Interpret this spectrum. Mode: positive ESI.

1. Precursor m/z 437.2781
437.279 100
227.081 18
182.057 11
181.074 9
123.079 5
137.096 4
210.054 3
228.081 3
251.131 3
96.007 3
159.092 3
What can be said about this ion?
Trp-C14:0, CCCCCCCCCCCCCC(=O)NC(Cc1c[nH]c2ccccc12)C(=O)O or a close isomer (C25H38N2O3, [M+Na]+). It comes off at 479 s.
Peak formulas, by exact mass: 96.007: C2H3NNaO2+; 123.079: C6H12NaO+; 159.092: C10H11N2+; 181.074: C10H10N2Na+; 210.054: C11H9NNaO2+; 227.081: C11H12N2NaO2+; 437.279: C25H38N2NaO3+ precursor
Candidates for C25H38N2O3 [M+Na]+, with the chance of each: Trp-C14:0, CCCCCCCCCCCCCC(=O)NC(Cc1c[nH]c2ccccc12)C(=O)O (0.49); other (0.51)

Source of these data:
Mass spectrometer: maXis
Preparation in this study: Fatty acids chemically coupled to amines; crude mixtures analysed by LC-MS/MS on a Bruker maXis Q-ToF in positive mode, Kinetex polar C18 column, water/acetonitrile with 0.1% formic acid gradient.
Run details: method: LC-MS/MS positive mode, maXis Q-ToF; run type: standard; material: synthetic N-acyl amide mixture from C14:0 fatty acid
Dataset: Synthetic mixtures of acyl amides
